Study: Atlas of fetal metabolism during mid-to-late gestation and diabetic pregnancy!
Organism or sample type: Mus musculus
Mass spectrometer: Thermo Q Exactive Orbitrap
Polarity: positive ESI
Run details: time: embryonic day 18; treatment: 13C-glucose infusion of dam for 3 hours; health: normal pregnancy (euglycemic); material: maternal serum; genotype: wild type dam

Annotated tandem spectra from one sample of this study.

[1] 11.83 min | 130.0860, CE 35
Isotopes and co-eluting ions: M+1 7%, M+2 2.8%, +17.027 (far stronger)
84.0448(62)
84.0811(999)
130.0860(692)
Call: C6H12NO2+; most likely C6H11NO2 as [M+H]+. No structure assigned. (p = 0.95).
Peaks: 84.0448: C4H6NO+ loss of C2H6O; 84.0811: C5H10N+ loss of CH2O2; 130.0860: C6H12NO2+ (precursor)
Ranked candidates for C6H11NO2 [M+H]+: Pipecolic acid, O=C(O)C1CCCCN1, p=42%; N-Methyl-L-proline, CN1CCCC1C(=O)O, p=4%; not listed, p=54%

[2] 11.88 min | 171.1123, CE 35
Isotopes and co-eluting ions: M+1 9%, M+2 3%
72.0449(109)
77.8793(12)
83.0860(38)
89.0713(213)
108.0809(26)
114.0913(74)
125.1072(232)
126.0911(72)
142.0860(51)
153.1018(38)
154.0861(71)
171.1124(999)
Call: Composition C8H15N2O2+; not identified further. (p = 0.99).
Peaks: 72.0449: C3H6NO+ loss of C5H9NO; 83.0860: C6H11+ loss of C2H4N2O2; 89.0713: C3H9N2O+ loss of C5H6O; 108.0809: C7H10N+ loss of CH5NO2; 114.0913: C6H12NO+ loss of C2H3NO; 125.1072: C7H13N2+ loss of CH2O2; 126.0911: C7H12NO+ loss of CH3NO; 142.0860: C7H12NO2+ loss of CH3N; 153.1018: C8H13N2O+ loss of H2O; 154.0861: C8H12NO2+ loss of NH3; 171.1124: C8H15N2O2+ (precursor)
Ranked candidates for C8H14N2O2 [M+H]+: 1,5-diazecane-2,6-dione, O=C1CCCCNC(=O)CCN1, p=10%; not listed, p=90%

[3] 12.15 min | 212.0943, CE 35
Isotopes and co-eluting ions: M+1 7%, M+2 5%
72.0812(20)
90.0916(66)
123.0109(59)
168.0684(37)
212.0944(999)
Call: Composition C7H18NO4S+; not identified further. (p = 1.00).
Peaks: 72.0812: C4H10N+ loss of C3H8O4S; 90.0916: C4H12NO+ loss of C3H6O3S; 123.0109: C3H7O3S+ loss of C4H11NO; 168.0684: C5H14NO3S+ loss of C2H4O; 212.0944: C7H18NO4S+ (precursor)
Ranked candidates for C7H17NO4S [M+H]+: C[N+](C)(CCO)CCCS(=O)(=O)[O-], p=30%; not listed, p=70%

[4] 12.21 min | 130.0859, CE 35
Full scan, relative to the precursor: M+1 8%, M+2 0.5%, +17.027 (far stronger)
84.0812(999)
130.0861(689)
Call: C6H12NO2+; most likely C6H11NO2 as [M+H]+. No structure assigned. (p = 0.97).
Peaks: 84.0812: C5H10N+ loss of CH2O2; 130.0861: C6H12NO2+ (precursor)
Ranked candidates for C6H11NO2 [M+H]+: Pipecolic acid, O=C(O)C1CCCCN1, p=9%; 5-methylpyrrolidine-2-carboxylic acid, CC1CCC(C(=O)O)N1, p=6%; 4-Methyl-2-pyroolidine carboxylic acid, CC1CNC(C(=O)O)C1, p=5%; not listed, p=80%

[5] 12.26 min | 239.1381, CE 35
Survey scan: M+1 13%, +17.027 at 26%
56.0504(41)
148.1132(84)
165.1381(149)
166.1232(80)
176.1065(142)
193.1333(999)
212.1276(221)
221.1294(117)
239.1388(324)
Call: Composition C12H19N2O3+; not identified further. Likely class: Carboxylic acids and derivatives. (p = 0.98).
Peaks: 56.0504: C3H6N+ loss of C9H13NO3; 165.1381: C10H17N2+ loss of C2H2O3; 166.1232: C10H16NO+ loss of C2H3NO2; 176.1065: C11H14NO+ loss of CH5NO2; 193.1333: C11H17N2O+ loss of CH2O2; 212.1276: C11H18NO3+ loss of HCN; 221.1294: C12H17N2O2+ loss of H2O; 239.1388: C12H19N2O3+ (precursor)
Ranked candidates for C12H18N2O3 [M+H]+: O=C(O)C1C2CNCC(C2)C2CCCC(=O)N21, p=4%; 2-amino-6-(2-formyl-5-methylpyrrol-1-yl)hexanoic acid, Cc1ccc(C=O)n1CCCCC(N)C(=O)O (in silico), p=4%; O=C(O)C1CC2(CN1)CC1(CCCC1)NC2=O, p=3%; not listed, p=89%

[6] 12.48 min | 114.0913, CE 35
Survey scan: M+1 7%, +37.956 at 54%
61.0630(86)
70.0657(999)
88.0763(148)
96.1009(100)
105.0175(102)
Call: Composition C6H12NO+; not identified further. (p = 0.92).
Peaks: 70.0657: C4H8N+ loss of C2H4O; 88.0763: C4H10NO+ loss of C2H2
Ranked candidates for C6H11NO [M+H]+: 2,4,5-trimethyl-2,5-dihydro-1,3-oxazole, CC1=NC(C)OC1C, p=26%; not listed, p=74%

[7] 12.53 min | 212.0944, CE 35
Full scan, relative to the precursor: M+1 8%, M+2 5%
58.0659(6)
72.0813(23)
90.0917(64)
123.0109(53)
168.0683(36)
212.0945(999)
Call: Composition C7H18NO4S+; not identified further. (p = 1.00).
Peaks: 58.0659: C3H8N+ loss of C4H10O4S; 72.0813: C4H10N+ loss of C3H8O4S; 90.0917: C4H12NO+ loss of C3H6O3S; 123.0109: C3H7O3S+ loss of C4H11NO; 168.0683: C5H14NO3S+ loss of C2H4O; 212.0945: C7H18NO4S+ (precursor)

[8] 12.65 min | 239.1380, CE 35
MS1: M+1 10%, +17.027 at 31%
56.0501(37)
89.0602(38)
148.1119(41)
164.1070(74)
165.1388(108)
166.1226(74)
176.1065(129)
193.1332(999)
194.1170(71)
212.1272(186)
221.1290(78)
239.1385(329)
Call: Composition C12H19N2O3+; not identified further. (p = 0.98).
Peaks: 148.1119: C10H14N+ loss of C2H5NO3; 164.1070: C10H14NO+ loss of C2H5NO2; 165.1388: C10H17N2+ loss of C2H2O3; 166.1226: C10H16NO+ loss of C2H3NO2; 176.1065: C11H14NO+ loss of CH5NO2; 193.1332: C11H17N2O+ loss of CH2O2; 194.1170: C11H16NO2+ loss of CH3NO; 212.1272: C11H18NO3+ loss of HCN; 221.1290: C12H17N2O2+ loss of H2O; 239.1385: C12H19N2O3+ (precursor)
Ranked candidates for C12H18N2O3 [M+H]+: O=C(O)C1C2CNCC(C2)C2CCCC(=O)N21, p=4%; 2-amino-6-(2-formyl-5-methylpyrrol-1-yl)hexanoic acid, Cc1ccc(C=O)n1CCCCC(N)C(=O)O (in silico), p=4%; O=C(O)C1CC2(CN1)CC1(CCCC1)NC2=O, p=3%; not listed, p=89%

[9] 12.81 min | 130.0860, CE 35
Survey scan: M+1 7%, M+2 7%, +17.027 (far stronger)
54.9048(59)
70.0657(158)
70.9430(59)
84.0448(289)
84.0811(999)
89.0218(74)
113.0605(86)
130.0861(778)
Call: Composition C6H12NO2+; not identified further. Possibly formed in the source. (p = 1.00).
Peaks: 70.0657: C4H8N+ loss of C2H4O2; 84.0448: C4H6NO+ loss of C2H6O; 84.0811: C5H10N+ loss of CH2O2; 113.0605: C6H9O2+ loss of NH3; 130.0861: C6H12NO2+ (precursor)

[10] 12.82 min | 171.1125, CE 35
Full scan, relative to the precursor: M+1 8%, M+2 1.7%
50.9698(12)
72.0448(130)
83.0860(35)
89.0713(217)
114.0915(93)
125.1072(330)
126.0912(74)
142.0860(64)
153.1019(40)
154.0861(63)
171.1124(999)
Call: Composition C8H15N2O2+; not identified further. (p = 0.99).
Peaks: 72.0448: C3H6NO+ loss of C5H9NO; 83.0860: C6H11+ loss of C2H4N2O2; 89.0713: C3H9N2O+ loss of C5H6O; 114.0915: C6H12NO+ loss of C2H3NO; 125.1072: C7H13N2+ loss of CH2O2; 126.0912: C7H12NO+ loss of CH3NO; 142.0860: C7H12NO2+ loss of CH3N; 153.1019: C8H13N2O+ loss of H2O; 154.0861: C8H12NO2+ loss of NH3; 171.1124: C8H15N2O2+ (precursor)
Ranked candidates for C8H14N2O2 [M+H]+: 1,5-diazecane-2,6-dione, O=C1CCCCNC(=O)CCN1, p=10%; not listed, p=90%

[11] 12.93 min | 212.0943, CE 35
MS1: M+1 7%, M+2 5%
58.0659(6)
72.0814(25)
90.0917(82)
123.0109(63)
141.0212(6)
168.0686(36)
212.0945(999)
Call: Composition C7H18NO4S+; not identified further. (p = 1.00).
Peaks: 58.0659: C3H8N+ loss of C4H10O4S; 72.0814: C4H10N+ loss of C3H8O4S; 90.0917: C4H12NO+ loss of C3H6O3S; 123.0109: C3H7O3S+ loss of C4H11NO; 141.0212: C3H9O4S+ loss of C4H9N; 168.0686: C5H14NO3S+ loss of C2H4O; 212.0945: C7H18NO4S+ (precursor)

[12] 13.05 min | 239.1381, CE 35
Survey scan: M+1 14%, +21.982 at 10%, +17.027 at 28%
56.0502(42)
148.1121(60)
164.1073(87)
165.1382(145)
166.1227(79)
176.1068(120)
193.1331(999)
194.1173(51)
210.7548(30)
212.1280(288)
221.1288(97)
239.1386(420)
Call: Composition C12H19N2O3+; not identified further. (p = 0.98).
Peaks: 56.0502: C3H6N+ loss of C9H13NO3; 148.1121: C10H14N+ loss of C2H5NO3; 164.1073: C10H14NO+ loss of C2H5NO2; 165.1382: C10H17N2+ loss of C2H2O3; 166.1227: C10H16NO+ loss of C2H3NO2; 176.1068: C11H14NO+ loss of CH5NO2; 193.1331: C11H17N2O+ loss of CH2O2; 194.1173: C11H16NO2+ loss of CH3NO; 212.1280: C11H18NO3+ loss of HCN; 221.1288: C12H17N2O2+ loss of H2O; 239.1386: C12H19N2O3+ (precursor)
Ranked candidates for C12H18N2O3 [M+H]+: O=C(O)C1C2CNCC(C2)C2CCCC(=O)N21, p=4%; 2-amino-6-(2-formyl-5-methylpyrrol-1-yl)hexanoic acid, Cc1ccc(C=O)n1CCCCC(N)C(=O)O (in silico), p=4%; O=C(O)C1CC2(CN1)CC1(CCCC1)NC2=O, p=3%; not listed, p=89%

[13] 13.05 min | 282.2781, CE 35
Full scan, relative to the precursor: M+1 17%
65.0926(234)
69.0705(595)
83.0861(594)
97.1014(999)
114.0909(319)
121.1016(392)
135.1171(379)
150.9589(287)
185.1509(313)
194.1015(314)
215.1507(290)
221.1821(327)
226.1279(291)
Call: Composition C18H36NO+; not identified further. (p = 0.98).
Peaks: 69.0705: C5H9+; 83.0861: C6H11+ loss of C12H25NO; 97.1014: C7H13+ loss of C11H23NO; 114.0909: C6H12NO+ loss of C12H24; 121.1016: C9H13+ loss of C9H23NO; 135.1171: C10H15+ loss of C8H21NO

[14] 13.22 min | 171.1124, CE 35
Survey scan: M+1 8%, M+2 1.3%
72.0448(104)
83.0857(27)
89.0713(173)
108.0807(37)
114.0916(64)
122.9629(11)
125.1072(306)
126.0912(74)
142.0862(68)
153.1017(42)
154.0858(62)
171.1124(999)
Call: Composition C8H15N2O2+; not identified further. (p = 0.99).
Peaks: 72.0448: C3H6NO+ loss of C5H9NO; 83.0857: C6H11+ loss of C2H4N2O2; 89.0713: C3H9N2O+ loss of C5H6O; 108.0807: C7H10N+ loss of CH5NO2; 114.0916: C6H12NO+ loss of C2H3NO; 125.1072: C7H13N2+ loss of CH2O2; 126.0912: C7H12NO+ loss of CH3NO; 142.0862: C7H12NO2+ loss of CH3N; 153.1017: C8H13N2O+ loss of H2O; 154.0858: C8H12NO2+ loss of NH3; 171.1124: C8H15N2O2+ (precursor)
Ranked candidates for C8H14N2O2 [M+H]+: 1,5-diazecane-2,6-dione, O=C1CCCCNC(=O)CCN1, p=10%; not listed, p=90%

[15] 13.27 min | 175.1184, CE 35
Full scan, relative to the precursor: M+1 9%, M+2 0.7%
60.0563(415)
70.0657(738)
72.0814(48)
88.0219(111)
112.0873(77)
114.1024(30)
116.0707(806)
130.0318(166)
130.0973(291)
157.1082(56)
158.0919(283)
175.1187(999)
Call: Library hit: Arginine; C6H14N4O2; [M+H]+; N=C(N)NCCCC(N)C(=O)O.
Peaks: 70.0657: C4H8N+ loss of C2H7N3O2; 72.0814: C4H10N+ loss of C2H5N3O2; 112.0873: C5H10N3+ loss of CH5NO2; 114.1024: C5H12N3+ loss of CH3NO2; 116.0707: C5H10NO2+ from *CCCC(N)C(=O)O; 130.0973: C5H12N3O+ loss of CH3NO; 157.1082: C6H13N4O+ loss of H2O; 158.0919: C6H12N3O2+ loss of NH3; 175.1187: C6H15N4O2+ (precursor)

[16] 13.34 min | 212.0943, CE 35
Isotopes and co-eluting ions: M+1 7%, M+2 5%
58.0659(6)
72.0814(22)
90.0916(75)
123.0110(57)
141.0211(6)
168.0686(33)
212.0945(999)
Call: Composition C7H18NO4S+; not identified further. (p = 1.00).
Peaks: 58.0659: C3H8N+ loss of C4H10O4S; 72.0814: C4H10N+ loss of C3H8O4S; 90.0916: C4H12NO+ loss of C3H6O3S; 123.0110: C3H7O3S+ loss of C4H11NO; 141.0211: C3H9O4S+ loss of C4H9N; 168.0686: C5H14NO3S+ loss of C2H4O; 212.0945: C7H18NO4S+ (precursor)

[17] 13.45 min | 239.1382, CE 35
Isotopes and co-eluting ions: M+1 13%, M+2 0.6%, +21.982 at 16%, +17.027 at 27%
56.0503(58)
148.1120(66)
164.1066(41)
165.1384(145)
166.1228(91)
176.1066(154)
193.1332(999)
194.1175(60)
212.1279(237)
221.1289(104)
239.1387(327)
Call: Composition C12H19N2O3+; not identified further. (p = 0.98).
Peaks: 56.0503: C3H6N+ loss of C9H13NO3; 148.1120: C10H14N+ loss of C2H5NO3; 164.1066: C10H14NO+ loss of C2H5NO2; 165.1384: C10H17N2+ loss of C2H2O3; 166.1228: C10H16NO+ loss of C2H3NO2; 176.1066: C11H14NO+ loss of CH5NO2; 193.1332: C11H17N2O+ loss of CH2O2; 194.1175: C11H16NO2+ loss of CH3NO; 212.1279: C11H18NO3+ loss of HCN; 221.1289: C12H17N2O2+ loss of H2O; 239.1387: C12H19N2O3+ (precursor)
Ranked candidates for C12H18N2O3 [M+H]+: O=C(O)C1C2CNCC(C2)C2CCCC(=O)N21, p=4%; 2-amino-6-(2-formyl-5-methylpyrrol-1-yl)hexanoic acid, Cc1ccc(C=O)n1CCCCC(N)C(=O)O (in silico), p=4%; O=C(O)C1CC2(CN1)CC1(CCCC1)NC2=O, p=3%; not listed, p=89%

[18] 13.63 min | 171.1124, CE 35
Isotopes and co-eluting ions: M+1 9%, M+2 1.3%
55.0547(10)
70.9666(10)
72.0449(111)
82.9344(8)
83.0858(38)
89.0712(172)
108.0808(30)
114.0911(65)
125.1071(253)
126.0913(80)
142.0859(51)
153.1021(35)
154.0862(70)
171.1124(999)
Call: Composition C8H15N2O2+; not identified further. (p = 0.99).
Peaks: 72.0449: C3H6NO+ loss of C5H9NO; 83.0858: C6H11+ loss of C2H4N2O2; 89.0712: C3H9N2O+ loss of C5H6O; 108.0808: C7H10N+ loss of CH5NO2; 114.0911: C6H12NO+ loss of C2H3NO; 125.1071: C7H13N2+ loss of CH2O2; 126.0913: C7H12NO+ loss of CH3NO; 142.0859: C7H12NO2+ loss of CH3N; 153.1021: C8H13N2O+ loss of H2O; 154.0862: C8H12NO2+ loss of NH3; 171.1124: C8H15N2O2+ (precursor)
Ranked candidates for C8H14N2O2 [M+H]+: 1,5-diazecane-2,6-dione, O=C1CCCCNC(=O)CCN1, p=10%; not listed, p=90%

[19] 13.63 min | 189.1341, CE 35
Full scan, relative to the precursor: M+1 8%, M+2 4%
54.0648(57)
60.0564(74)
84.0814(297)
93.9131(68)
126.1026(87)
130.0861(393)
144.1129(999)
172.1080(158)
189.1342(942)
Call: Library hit: Homoarginine; C7H16N4O2; [M+H]+; C(CCCC(N)C(=O)O)NC(=N)N.
Peaks: 84.0814: C5H10N+ loss of C2H7N3O2; 126.1026: C6H12N3+ loss of CH5NO2; 130.0861: C6H12NO2+ from *CCCCC(N)C(=O)O; 144.1129: C6H14N3O+ loss of CH3NO; 172.1080: C7H14N3O2+ loss of NH3; 189.1342: C7H17N4O2+ (precursor)

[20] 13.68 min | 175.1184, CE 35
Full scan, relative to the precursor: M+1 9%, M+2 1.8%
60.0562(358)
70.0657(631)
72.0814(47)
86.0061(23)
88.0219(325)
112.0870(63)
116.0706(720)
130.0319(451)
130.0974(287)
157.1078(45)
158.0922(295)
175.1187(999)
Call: Putatively Arginine (C6H14N4O2, [M+H]+): N=C(N)NCCCC(N)C(=O)O Stereochemistry is not determined.
Peaks: 70.0657: C4H8N+ loss of C2H7N3O2; 72.0814: C4H10N+ loss of C2H5N3O2; 112.0870: C5H10N3+ loss of CH5NO2; 116.0706: C5H10NO2+ from *CCCC(N)C(=O)O; 130.0974: C5H12N3O+ loss of CH3NO; 157.1078: C6H13N4O+ loss of H2O; 158.0922: C6H12N3O2+ loss of NH3; 175.1187: C6H15N4O2+ (precursor)

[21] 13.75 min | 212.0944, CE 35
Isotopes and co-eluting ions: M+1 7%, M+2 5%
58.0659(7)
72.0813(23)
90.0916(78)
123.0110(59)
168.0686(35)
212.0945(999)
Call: Composition C7H18NO4S+; not identified further. (p = 1.00).
Peaks: 58.0659: C3H8N+ loss of C4H10O4S; 72.0813: C4H10N+ loss of C3H8O4S; 90.0916: C4H12NO+ loss of C3H6O3S; 123.0110: C3H7O3S+ loss of C4H11NO; 168.0686: C5H14NO3S+ loss of C2H4O; 212.0945: C7H18NO4S+ (precursor)

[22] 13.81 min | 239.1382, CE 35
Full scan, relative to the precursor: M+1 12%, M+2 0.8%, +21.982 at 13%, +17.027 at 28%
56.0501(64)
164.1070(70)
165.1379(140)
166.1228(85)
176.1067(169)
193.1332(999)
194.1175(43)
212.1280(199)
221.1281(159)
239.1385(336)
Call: Composition C12H19N2O3+; not identified further. (p = 0.98).
Peaks: 56.0501: C3H6N+ loss of C9H13NO3; 164.1070: C10H14NO+ loss of C2H5NO2; 165.1379: C10H17N2+ loss of C2H2O3; 166.1228: C10H16NO+ loss of C2H3NO2; 176.1067: C11H14NO+ loss of CH5NO2; 193.1332: C11H17N2O+ loss of CH2O2; 194.1175: C11H16NO2+ loss of CH3NO; 212.1280: C11H18NO3+ loss of HCN; 221.1281: C12H17N2O2+ loss of H2O; 239.1385: C12H19N2O3+ (precursor)
Ranked candidates for C12H18N2O3 [M+H]+: O=C(O)C1C2CNCC(C2)C2CCCC(=O)N21, p=4%; 2-amino-6-(2-formyl-5-methylpyrrol-1-yl)hexanoic acid, Cc1ccc(C=O)n1CCCCC(N)C(=O)O (in silico), p=4%; O=C(O)C1CC2(CN1)CC1(CCCC1)NC2=O, p=3%; not listed, p=89%

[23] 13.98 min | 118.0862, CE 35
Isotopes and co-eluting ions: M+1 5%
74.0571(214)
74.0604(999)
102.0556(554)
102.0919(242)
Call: Composition C5H12NO2+; not identified further. (p = 0.97).
Peaks: 74.0604: C3H8NO+ loss of C2H4O; 102.0556: C4H8NO2+ loss of CH4

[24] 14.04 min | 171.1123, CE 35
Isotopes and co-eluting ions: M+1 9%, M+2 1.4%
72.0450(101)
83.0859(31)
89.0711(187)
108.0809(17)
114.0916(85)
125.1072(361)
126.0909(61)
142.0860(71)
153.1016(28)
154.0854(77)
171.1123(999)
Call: Composition C8H15N2O2+; not identified further. (p = 0.99).
Peaks: 72.0450: C3H6NO+ loss of C5H9NO; 83.0859: C6H11+ loss of C2H4N2O2; 89.0711: C3H9N2O+ loss of C5H6O; 108.0809: C7H10N+ loss of CH5NO2; 114.0916: C6H12NO+ loss of C2H3NO; 125.1072: C7H13N2+ loss of CH2O2; 126.0909: C7H12NO+ loss of CH3NO; 142.0860: C7H12NO2+ loss of CH3N; 153.1016: C8H13N2O+ loss of H2O; 154.0854: C8H12NO2+ loss of NH3; 171.1123: C8H15N2O2+ (precursor)
Ranked candidates for C8H14N2O2 [M+H]+: 1,5-diazecane-2,6-dione, O=C1CCCCNC(=O)CCN1, p=10%; not listed, p=90%

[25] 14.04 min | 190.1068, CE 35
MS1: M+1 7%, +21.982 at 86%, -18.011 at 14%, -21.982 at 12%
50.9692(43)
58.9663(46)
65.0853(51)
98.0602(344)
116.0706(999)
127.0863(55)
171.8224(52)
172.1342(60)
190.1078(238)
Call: Composition C8H16NO4+; not identified further. (p = 0.91).
Peaks: 98.0602: C5H8NO+ loss of C3H8O3; 116.0706: C5H10NO2+ loss of C3H6O2; 190.1078: C8H16NO4+ (precursor)

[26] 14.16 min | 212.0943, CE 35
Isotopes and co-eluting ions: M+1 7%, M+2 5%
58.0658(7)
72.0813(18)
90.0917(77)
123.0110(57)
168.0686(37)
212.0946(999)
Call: Composition C7H18NO4S+; not identified further. (p = 1.00).
Peaks: 58.0658: C3H8N+ loss of C4H10O4S; 72.0813: C4H10N+ loss of C3H8O4S; 90.0917: C4H12NO+ loss of C3H6O3S; 123.0110: C3H7O3S+ loss of C4H11NO; 168.0686: C5H14NO3S+ loss of C2H4O; 212.0946: C7H18NO4S+ (precursor)
Ranked candidates for C7H17NO4S [M+H]+: C[N+](C)(CCO)CCCS(=O)(=O)[O-], p=30%; not listed, p=70%

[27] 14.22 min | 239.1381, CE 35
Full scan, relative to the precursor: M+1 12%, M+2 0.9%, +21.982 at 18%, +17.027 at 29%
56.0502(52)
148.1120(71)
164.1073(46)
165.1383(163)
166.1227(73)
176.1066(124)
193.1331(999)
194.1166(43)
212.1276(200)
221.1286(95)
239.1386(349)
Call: Composition C12H19N2O3+; not identified further. (p = 0.98).
Peaks: 56.0502: C3H6N+ loss of C9H13NO3; 148.1120: C10H14N+ loss of C2H5NO3; 164.1073: C10H14NO+ loss of C2H5NO2; 165.1383: C10H17N2+ loss of C2H2O3; 166.1227: C10H16NO+ loss of C2H3NO2; 176.1066: C11H14NO+ loss of CH5NO2; 193.1331: C11H17N2O+ loss of CH2O2; 194.1166: C11H16NO2+ loss of CH3NO; 212.1276: C11H18NO3+ loss of HCN; 221.1286: C12H17N2O2+ loss of H2O; 239.1386: C12H19N2O3+ (precursor)
Ranked candidates for C12H18N2O3 [M+H]+: O=C(O)C1C2CNCC(C2)C2CCCC(=O)N21, p=4%; 2-amino-6-(2-formyl-5-methylpyrrol-1-yl)hexanoic acid, Cc1ccc(C=O)n1CCCCC(N)C(=O)O (in silico), p=4%; O=C(O)C1CC2(CN1)CC1(CCCC1)NC2=O, p=3%; not listed, p=89%

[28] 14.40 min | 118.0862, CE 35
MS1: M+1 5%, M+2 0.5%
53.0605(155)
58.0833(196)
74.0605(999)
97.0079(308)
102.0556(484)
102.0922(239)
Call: Composition C5H12NO2+; not identified further. (p = 0.98).
Peaks: 74.0605: C3H8NO+ loss of C2H4O; 102.0556: C4H8NO2+ loss of CH4

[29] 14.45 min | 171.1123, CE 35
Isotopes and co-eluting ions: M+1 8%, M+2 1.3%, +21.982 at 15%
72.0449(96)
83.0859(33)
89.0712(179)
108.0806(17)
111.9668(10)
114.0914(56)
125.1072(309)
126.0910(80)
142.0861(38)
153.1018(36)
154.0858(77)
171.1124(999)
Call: Composition C8H15N2O2+; not identified further. (p = 0.99).
Peaks: 72.0449: C3H6NO+ loss of C5H9NO; 83.0859: C6H11+ loss of C2H4N2O2; 89.0712: C3H9N2O+ loss of C5H6O; 108.0806: C7H10N+ loss of CH5NO2; 114.0914: C6H12NO+ loss of C2H3NO; 125.1072: C7H13N2+ loss of CH2O2; 126.0910: C7H12NO+ loss of CH3NO; 142.0861: C7H12NO2+ loss of CH3N; 153.1018: C8H13N2O+ loss of H2O; 154.0858: C8H12NO2+ loss of NH3; 171.1124: C8H15N2O2+ (precursor)
Ranked candidates for C8H14N2O2 [M+H]+: 1,5-diazecane-2,6-dione, O=C1CCCCNC(=O)CCN1, p=10%; not listed, p=90%

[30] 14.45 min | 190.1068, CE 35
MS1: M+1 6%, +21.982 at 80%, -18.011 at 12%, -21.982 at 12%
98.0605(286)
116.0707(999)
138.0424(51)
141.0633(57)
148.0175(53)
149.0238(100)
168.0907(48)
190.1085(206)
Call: Composition C8H16NO4+; not identified further. (p = 1.00).
Peaks: 98.0605: C5H8NO+ loss of C3H8O3; 116.0707: C5H10NO2+ loss of C3H6O2; 190.1085: C8H16NO4+ (precursor)

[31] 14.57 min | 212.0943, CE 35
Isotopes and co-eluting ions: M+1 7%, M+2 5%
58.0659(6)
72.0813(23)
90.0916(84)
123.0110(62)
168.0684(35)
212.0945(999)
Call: Composition C7H18NO4S+; not identified further. Likely class: Organic sulfonic acids and derivatives. (p = 1.00).
Peaks: 58.0659: C3H8N+ loss of C4H10O4S; 72.0813: C4H10N+ loss of C3H8O4S; 90.0916: C4H12NO+ loss of C3H6O3S; 123.0110: C3H7O3S+ loss of C4H11NO; 168.0684: C5H14NO3S+ loss of C2H4O; 212.0945: C7H18NO4S+ (precursor)
Ranked candidates for C7H17NO4S [M+H]+: C[N+](C)(CCO)CCCS(=O)(=O)[O-], p=30%; not listed, p=70%

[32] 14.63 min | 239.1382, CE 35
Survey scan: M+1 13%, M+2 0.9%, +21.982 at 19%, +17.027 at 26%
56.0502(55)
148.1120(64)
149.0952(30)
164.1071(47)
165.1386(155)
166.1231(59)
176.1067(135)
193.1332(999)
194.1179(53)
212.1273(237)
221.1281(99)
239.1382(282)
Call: Composition C12H19N2O3+; not identified further. (p = 0.98).
Peaks: 56.0502: C3H6N+ loss of C9H13NO3; 148.1120: C10H14N+ loss of C2H5NO3; 164.1071: C10H14NO+ loss of C2H5NO2; 165.1386: C10H17N2+ loss of C2H2O3; 166.1231: C10H16NO+ loss of C2H3NO2; 176.1067: C11H14NO+ loss of CH5NO2; 193.1332: C11H17N2O+ loss of CH2O2; 194.1179: C11H16NO2+ loss of CH3NO; 212.1273: C11H18NO3+ loss of HCN; 221.1281: C12H17N2O2+ loss of H2O; 239.1382: C12H19N2O3+ (precursor)
Ranked candidates for C12H18N2O3 [M+H]+: O=C(O)C1C2CNCC(C2)C2CCCC(=O)N21, p=4%; 2-amino-6-(2-formyl-5-methylpyrrol-1-yl)hexanoic acid, Cc1ccc(C=O)n1CCCCC(N)C(=O)O (in silico), p=4%; O=C(O)C1CC2(CN1)CC1(CCCC1)NC2=O, p=3%; not listed, p=89%

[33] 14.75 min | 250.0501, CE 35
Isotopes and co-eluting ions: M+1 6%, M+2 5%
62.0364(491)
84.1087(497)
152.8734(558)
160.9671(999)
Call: Composition C7H17KNO4S+; not identified further. This ion alone may not settle the call. (p = 0.93).
Peaks: 160.9671: C3H6KO3S+ loss of C4H11NO
